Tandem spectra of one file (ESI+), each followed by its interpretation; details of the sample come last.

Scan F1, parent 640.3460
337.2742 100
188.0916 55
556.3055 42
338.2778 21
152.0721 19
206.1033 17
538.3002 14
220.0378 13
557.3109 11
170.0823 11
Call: C29H55NO12P+; most likely C29H54NO12P as [M+H]+. No structure assigned. Class: Glycerophospholipids. (p = 0.97). Observed at 6.6 min.
Ranked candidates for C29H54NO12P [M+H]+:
0.44 CCCCCC=CCC=CCCCCCCCC(=O)OCC(O)COP(=O)(O)OCCNCC1(O)OCC(O)C(O)C1O
0.27 CCCCCC=CCC=CCCCCCCCC(=O)OC(CO)COP(=O)(O)OCCNCC1(O)OCC(O)C(O)C1O
0.06 Hexosyl LPE 18:2, CCCCCC=CCC=CCCCCCCCC(=O)OC(CO)COP(=O)(O)OCCNC1OC(CO)C(O)C(O)C1O
0.23 other
Peaks:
m/z 337.2742 C21H37O3+
m/z 220.0378 C7H11NO5P+
m/z 188.0916 C8H14NO4+

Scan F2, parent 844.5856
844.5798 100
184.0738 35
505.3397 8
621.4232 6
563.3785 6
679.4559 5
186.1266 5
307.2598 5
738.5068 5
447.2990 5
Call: Level 4: C49H83NO8P+. Observed at 10.5 min.
Peaks:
m/z 844.5798 C49H83NO8P+ (precursor)
m/z 738.5068 C41H73NO8P+ (loss of C8H10)
m/z 447.2990 C26H41NO5+•
m/z 184.0738 C5H15NO4P+

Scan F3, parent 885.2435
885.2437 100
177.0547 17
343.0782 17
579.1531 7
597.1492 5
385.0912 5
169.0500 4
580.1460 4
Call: COc1cc(C=CC(=O)OCC2OC(COC(C)=O)(OC3OC(COC(C)=O)C(OC(C)=O)C(O)C3OC(C)=O)C(OC(=O)C=Cc3ccc(O)c(OC)c3)C2O)ccc1O or a close isomer (C40H46O21, [M+Na]+). Class: Carboxylic acids and derivatives. (p = 0.95). Observed at 5.6 min.
Ranked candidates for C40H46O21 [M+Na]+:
0.17 COc1cc(C=CC(=O)OCC2OC(COC(C)=O)(OC3OC(COC(C)=O)C(OC(C)=O)C(O)C3OC(C)=O)C(OC(=O)C=Cc3ccc(O)c(OC)c3)C2O)ccc1O
0.10 COc1cc(C=CC(=O)OCC2OC(COC(C)=O)(OC3OC(COC(C)=O)C(O)C(OC(C)=O)C3OC(C)=O)C(OC(=O)C=Cc3ccc(O)c(OC)c3)C2O)ccc1O
0.06 COc1cc(C=CC(=O)OCC2OC(COC(C)=O)(OC3OC(COC(C)=O)C(OC(C)=O)C(OC(C)=O)C3O)C(OC(=O)C=Cc3ccc(O)c(OC)c3)C2O)ccc1O
0.04 COc1cc(C=CC(=O)OCC2OC(CO)(OC3OC(COC(C)=O)C(OC(C)=O)C(O)C3OC(C)=O)C(OC(=O)C=Cc3ccc(OC(C)=O)c(OC)c3)C2O)ccc1O (in silico)
0.63 other
Peaks:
m/z 885.2437 C40H46NaO21+ (precursor)
m/z 385.0912 C20H17O8+
m/z 343.0782 C16H16NaO7+
m/z 177.0547 C10H9O3+
m/z 169.0500 C8H9O4+

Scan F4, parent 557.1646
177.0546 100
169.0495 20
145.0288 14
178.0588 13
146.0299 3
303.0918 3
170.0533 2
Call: The ion is C28H29O12+. Class: Cinnamic acids and derivatives. (p = 0.91). Observed at 5.5 min.
Peaks:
m/z 177.0546 C10H9O3+
m/z 169.0495 C8H9O4+
m/z 145.0288 C9H5O2+

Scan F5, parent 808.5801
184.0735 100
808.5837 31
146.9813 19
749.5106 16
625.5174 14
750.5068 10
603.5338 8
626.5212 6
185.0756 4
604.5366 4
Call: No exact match. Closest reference: PC 36:1 ([M+Na]+ 810.5983), shifted by -2.0157 (-H2). Formula C44H84NO8P, [M+Na]+. Most simply two fewer hydrogens (one more ring or double bond), position undetermined. The scaffold is a hypothesis. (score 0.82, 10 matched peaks). Observed at 10.0 min.
Peaks:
m/z 808.5837 C44H84NNaO8P+ (precursor)
m/z 749.5106 C41H75NaO8P+ (loss of C3H9N)
m/z 146.9813 C2H5NaO4P+

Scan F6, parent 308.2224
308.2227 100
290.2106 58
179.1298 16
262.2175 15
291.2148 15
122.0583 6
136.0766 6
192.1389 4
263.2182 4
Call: C18H30NO3+; most likely C18H29NO3 as [M+H]+. No structure assigned. Class: Pyridines and derivatives. (p = 1.00). Observed at 4.7 min.
Peaks:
m/z 308.2227 C18H30NO3+ (precursor)
m/z 290.2106 C18H28NO2+ (loss of H2O)
m/z 192.1389 C12H18NO+ (loss of C6H12O2)
m/z 179.1298 C11H17NO+•
m/z 136.0766 C8H10NO+ (loss of C10H20O2)

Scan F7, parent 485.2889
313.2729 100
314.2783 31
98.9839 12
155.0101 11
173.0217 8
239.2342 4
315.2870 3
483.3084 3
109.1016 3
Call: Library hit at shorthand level: LPG 16:0 | C22H45O9P | [M+H]+. Compound class: lysophosphatidylglycerol. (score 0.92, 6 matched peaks). Observed at 7.1 min.
Peaks:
m/z 313.2729 C19H37O3+ (loss of C3H9O6P)
m/z 173.0217 C3H10O6P+
m/z 155.0101 C3H8O5P+
m/z 109.1016 C8H13+

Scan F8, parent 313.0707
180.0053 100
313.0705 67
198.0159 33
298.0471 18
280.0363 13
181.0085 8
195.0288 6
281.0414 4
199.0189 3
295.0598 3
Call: C17H13O6+; most likely C17H12O6 as [M+H]+. No structure assigned. (p = 1.00). Observed at 5.2 min.
Ranked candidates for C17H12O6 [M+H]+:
0.49 Betavulgarin, COc1c2c(cc3occ(-c4ccccc4O)c(=O)c13)OCO2
0.51 other
Peaks:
m/z 313.0705 C17H13O6+ (precursor)
m/z 298.0471 C16H10O6+•
m/z 198.0159 C8H6O6+•
m/z 195.0288 C9H7O5+ (loss of C8H6O)

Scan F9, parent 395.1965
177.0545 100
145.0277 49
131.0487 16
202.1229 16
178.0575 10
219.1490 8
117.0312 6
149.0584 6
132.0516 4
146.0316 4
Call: C23H27N2O4+; most likely C23H26N2O4 as [M+H]+. No structure assigned. Class: Cinnamic acids and derivatives. (p = 1.00). Observed at 5.1 min.
Ranked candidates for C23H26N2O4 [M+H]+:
0.09 COc1cc(C=CC(=O)N(CCCCN)C(=O)C=Cc2ccccc2)ccc1O (in silico)
0.05 COc1cc(C=CC(O)=NCCCCNC(=O)C=Cc2ccccc2)ccc1O (in silico)
0.86 other
Peaks:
m/z 219.1490 C13H19N2O+ (loss of C10H8O3)
m/z 202.1229 C13H16NO+ (loss of C10H11NO3)
m/z 177.0545 C10H9O3+
m/z 145.0277 C9H5O2+
m/z 131.0487 C9H7O+

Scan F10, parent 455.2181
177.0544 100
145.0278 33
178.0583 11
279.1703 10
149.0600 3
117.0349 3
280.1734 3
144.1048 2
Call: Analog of Diferuloyl putrescine (COc1cc(C=CC(=O)NCCCCNC(=O)C=Cc2ccc(O)c(OC)c2)ccc1O); mass difference +14.0157, +CH2. Formula C25H30N2O6, [M+H]+. Probably one more CH2 (methylated form or homolog); the site is not known. Treat the relationship as a lead only. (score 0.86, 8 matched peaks). Observed at 4.7 min.
Peaks:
m/z 279.1703 C15H23N2O3+ (loss of C10H8O3)
m/z 177.0544 C10H9O3+
m/z 149.0600 C9H9O2+
m/z 145.0278 C9H5O2+

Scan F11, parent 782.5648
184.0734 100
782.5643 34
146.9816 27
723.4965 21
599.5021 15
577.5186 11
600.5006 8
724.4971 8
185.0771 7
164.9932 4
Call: The ion is C42H82NNaO8P+. Class: Glycerophospholipids. (p = 0.97). Observed at 8.2 min.
Peaks:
m/z 782.5643 C42H82NNaO8P+ (precursor)
m/z 146.9816 C2H5NaO4P+

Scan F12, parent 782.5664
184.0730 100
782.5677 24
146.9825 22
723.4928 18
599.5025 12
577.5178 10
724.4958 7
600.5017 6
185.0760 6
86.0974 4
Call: The ion is C42H82NNaO8P+. Class: Glycerophospholipids. (p = 0.97). Observed at 8.6 min.
Peaks:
m/z 782.5677 C42H82NNaO8P+ (precursor)
m/z 723.4928 C39H73NaO8P+ (loss of C3H9N)
m/z 146.9825 C2H5NaO4P+

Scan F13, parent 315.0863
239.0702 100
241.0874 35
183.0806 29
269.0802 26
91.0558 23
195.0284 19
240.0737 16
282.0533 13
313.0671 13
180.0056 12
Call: C17H15O6+; most likely C17H14O6 as [M+H]+. No structure assigned. (p = 0.96). Observed at 5.5 min.
Ranked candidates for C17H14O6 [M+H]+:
0.13 3-hydroxy-5-methoxy-6,7- methylenedioxyflavanone, COc1c2c(cc3c1C(=O)C(O)C(c1ccccc1)O3)OCO2
0.87 other
Peaks:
m/z 269.0802 C16H13O4+ (loss of CH2O2)
m/z 239.0702 C15H11O3+ (loss of C2H4O3)
m/z 195.0284 C9H7O5+ (loss of C8H8O)
m/z 183.0806 C13H11O+ (loss of C4H4O5)

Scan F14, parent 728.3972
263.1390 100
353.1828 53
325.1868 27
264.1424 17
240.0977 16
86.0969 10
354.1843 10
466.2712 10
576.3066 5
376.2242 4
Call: C36H54N7O9+; most likely C36H53N7O9 as [M+H]+. No structure assigned. Class: Polypeptides. (p = 0.95). Observed at 4.8 min.
Ranked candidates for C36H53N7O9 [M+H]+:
0.10 CCC(C)C(NC(=O)C(CCC(N)=O)NC(=O)C1CCC(=O)N1)C(=O)NC(C(=O)N1CCCC1C(=O)NC(Cc1ccccc1)C(=O)O)C(C)CC (in silico)
0.90 other
Peaks:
m/z 576.3066 C33H42N3O6+ (loss of C3H12N4O3)
m/z 263.1390 C14H19N2O3+
m/z 240.0977 C10H14N3O4+
m/z 86.0969 C5H12N+

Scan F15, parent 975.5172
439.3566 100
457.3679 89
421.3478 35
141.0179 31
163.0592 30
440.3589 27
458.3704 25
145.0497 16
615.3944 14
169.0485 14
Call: C48H79O20+; most likely C48H78O20 as [M+H]+. No structure assigned. (p = 0.96). Observed at 5.4 min.
Peaks:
m/z 615.3944 C29H59O13+
m/z 457.3679 C30H49O3+
m/z 439.3566 C30H47O2+
m/z 421.3478 C30H45O+
m/z 169.0485 C8H9O4+
m/z 163.0592 C6H11O5+
m/z 145.0497 C6H9O4+
m/z 141.0179 C6H5O4+

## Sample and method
Source given for the study: food metagenome
Instrument: maXis
Preparation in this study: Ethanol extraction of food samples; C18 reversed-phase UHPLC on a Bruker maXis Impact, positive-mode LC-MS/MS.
Food group: Grain_mixtures_zoo_foods_corn_base
Extract: ethanol
Material: large parrot food, apple paradise 64
Method: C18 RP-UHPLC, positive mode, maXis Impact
Project: GFOP - Food - Plate15 grain
Keywords: Global FoodOmics, GFOP, food, grain, metabolome, microbiome
MassIVE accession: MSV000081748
